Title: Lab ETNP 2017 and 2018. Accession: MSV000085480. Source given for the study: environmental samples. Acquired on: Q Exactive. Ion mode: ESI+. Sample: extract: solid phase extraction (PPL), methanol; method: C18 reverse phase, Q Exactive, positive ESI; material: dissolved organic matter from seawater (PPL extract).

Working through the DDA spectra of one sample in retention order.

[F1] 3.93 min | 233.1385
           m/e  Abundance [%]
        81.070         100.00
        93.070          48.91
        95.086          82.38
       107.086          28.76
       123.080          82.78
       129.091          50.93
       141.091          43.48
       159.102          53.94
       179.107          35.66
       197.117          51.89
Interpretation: Unknown.

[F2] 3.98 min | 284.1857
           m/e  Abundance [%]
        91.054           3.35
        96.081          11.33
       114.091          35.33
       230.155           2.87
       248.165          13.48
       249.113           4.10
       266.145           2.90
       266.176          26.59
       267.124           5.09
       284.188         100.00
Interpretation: Unknown.

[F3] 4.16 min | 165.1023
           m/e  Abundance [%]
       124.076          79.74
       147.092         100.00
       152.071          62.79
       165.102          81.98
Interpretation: The ion is C9H13N2O+. Class: Pyridines and derivatives.
Peaks:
m/z 124.076 C7H10NO+ (C2H3N lost)
m/z 147.092 C9H11N2+ (H2O lost)
m/z 165.102 C9H13N2O+ precursor

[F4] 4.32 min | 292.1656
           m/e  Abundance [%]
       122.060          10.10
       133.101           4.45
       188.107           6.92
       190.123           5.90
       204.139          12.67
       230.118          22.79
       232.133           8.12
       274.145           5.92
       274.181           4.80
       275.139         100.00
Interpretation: The ion is C15H22N3O3+.
Peaks:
m/z 122.060 C7H8NO+
m/z 133.101 C10H13+
m/z 188.107 C12H14NO+
m/z 190.123 C12H16NO+
m/z 204.139 C13H18NO+ (C2H4N2O2 lost)
m/z 230.118 C14H16NO2+ (CH6N2O lost)
m/z 232.133 C14H18NO2+ (CH4N2O lost)
m/z 275.139 C15H19N2O3+ (NH3 lost)

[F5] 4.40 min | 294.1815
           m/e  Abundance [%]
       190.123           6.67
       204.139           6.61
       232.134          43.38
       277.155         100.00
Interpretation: The ion is C15H24N3O3+.
Peaks:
m/z 190.123 C12H16NO+
m/z 204.139 C13H18NO+ (C2H6N2O2 lost)
m/z 232.134 C14H18NO2+ (CH6N2O lost)
m/z 277.155 C15H21N2O3+ (NH3 lost)

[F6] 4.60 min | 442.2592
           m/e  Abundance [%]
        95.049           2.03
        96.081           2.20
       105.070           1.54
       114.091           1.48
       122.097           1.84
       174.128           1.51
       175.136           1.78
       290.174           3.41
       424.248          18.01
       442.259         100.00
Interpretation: Tentative composition C26H36NO5+.
Peaks:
m/z 95.049 C6H7O+
m/z 96.081 C6H10N+
m/z 105.070 C8H9+
m/z 114.091 C6H12NO+
m/z 122.097 C8H12N+
m/z 174.128 C12H16N+
m/z 290.174 C17H24NO3+
m/z 424.248 C26H34NO4+ (H2O lost)
m/z 442.259 C26H36NO5+ precursor

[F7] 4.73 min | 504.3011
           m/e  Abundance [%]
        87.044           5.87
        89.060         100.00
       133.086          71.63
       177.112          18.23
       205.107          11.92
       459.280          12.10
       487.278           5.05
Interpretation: C21H46NO12+; most likely C21H42O12 as [M+NH4]+. No structure assigned.
Peaks:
m/z 87.044 C4H7O2+
m/z 89.060 C4H9O2+
m/z 133.086 C6H13O3+
m/z 177.112 C8H17O4+
m/z 205.107 C9H17O5+
m/z 459.280 C20H43O11+ (CH3NO lost)
Ranked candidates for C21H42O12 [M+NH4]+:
0.12 O=C(O)CCOCCOCCOCCOCCOCCOCCOCCOCCOCCO
0.07 COC(=O)COCCOCCOCCOCCOCCOCCOCCOCCOCCO
0.81 none of these

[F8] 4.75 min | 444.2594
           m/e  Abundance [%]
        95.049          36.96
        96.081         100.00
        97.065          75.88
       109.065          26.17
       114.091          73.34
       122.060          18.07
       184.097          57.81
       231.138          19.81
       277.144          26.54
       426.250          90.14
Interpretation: The ion is C22H38NO8+.
Peaks:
m/z 95.049 C6H7O+
m/z 96.081 C6H10N+
m/z 97.065 C6H9O+
m/z 109.065 C7H9O+
m/z 114.091 C6H12NO+
m/z 122.060 C7H8NO+
m/z 184.097 C9H14NO3+
m/z 231.138 C15H19O2+
m/z 426.250 C22H36NO7+ (H2O lost)

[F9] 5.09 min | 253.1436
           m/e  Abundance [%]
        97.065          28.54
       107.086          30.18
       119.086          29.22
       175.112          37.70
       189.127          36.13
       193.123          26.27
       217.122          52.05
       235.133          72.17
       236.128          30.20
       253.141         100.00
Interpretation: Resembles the [M+H-H2O]+ spectrum of Dihydroartemisinin (CC1CCC2C(C)C(O)OC3OC4(C)CCC1C32OO4, m/z 267.1591); the precursor differs by -CH2. (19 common, 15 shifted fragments) That gives C14H21O4+. Treat the relationship as a lead only.
Peaks:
m/z 97.065 C6H9O+
m/z 107.086 C8H11+
m/z 119.086 C9H11+
m/z 175.112 C12H15O+ (C2H6O3 lost)
m/z 189.127 C13H17O+ (CH2O2 + H2O lost)
m/z 193.123 C12H17O2+ (C2H4O2 lost)
m/z 217.122 C14H17O2+ (2 H2O lost)
m/z 235.133 C14H19O3+ (H2O lost)
m/z 253.141 C14H21O4+ precursor

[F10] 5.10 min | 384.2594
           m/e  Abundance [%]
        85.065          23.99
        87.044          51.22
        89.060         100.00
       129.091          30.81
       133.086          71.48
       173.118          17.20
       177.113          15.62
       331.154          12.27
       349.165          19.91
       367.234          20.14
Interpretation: C17H38NO8+; most likely C17H34O8 as [M+NH4]+. No structure assigned.
Peaks:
m/z 85.065 C5H9O+
m/z 87.044 C4H7O2+
m/z 89.060 C4H9O2+
m/z 129.091 C7H13O2+
m/z 133.086 C6H13O3+
m/z 173.118 C9H17O3+
m/z 177.113 C8H17O4+
Ranked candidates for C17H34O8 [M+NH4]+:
0.45 C=CCOCCOCCOCCOCCOCCOCCOCCO
0.03 C=C(C)OCCOCCOCCOCCOCCOCCOCCO
0.52 none of these

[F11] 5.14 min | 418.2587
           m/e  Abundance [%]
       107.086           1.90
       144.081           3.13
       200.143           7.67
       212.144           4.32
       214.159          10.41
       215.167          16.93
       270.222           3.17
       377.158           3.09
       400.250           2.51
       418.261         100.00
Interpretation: C24H36NO5+; most likely C24H35NO5 as [M+H]+. No structure assigned.
Peaks:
m/z 107.086 C8H11+
m/z 144.081 C10H10N+
m/z 200.143 C14H18N+
m/z 214.159 C15H20N+
m/z 215.167 C15H21N+•
m/z 270.222 C19H28N+
m/z 418.261 C24H36NO5+ precursor

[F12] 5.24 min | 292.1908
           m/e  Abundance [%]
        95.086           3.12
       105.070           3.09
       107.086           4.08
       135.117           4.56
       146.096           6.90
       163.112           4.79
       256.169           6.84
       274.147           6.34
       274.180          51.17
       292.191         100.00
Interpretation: C17H26NO3+; most likely C17H25NO3 as [M+H]+. No structure assigned.
Peaks:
m/z 95.086 C7H11+
m/z 105.070 C8H9+
m/z 107.086 C8H11+
m/z 135.117 C10H15+
m/z 146.096 C10H12N+
m/z 163.112 C11H15O+
m/z 256.169 C17H22NO+ (2 H2O lost)
m/z 274.180 C17H24NO2+ (H2O lost)
m/z 292.191 C17H26NO3+ precursor
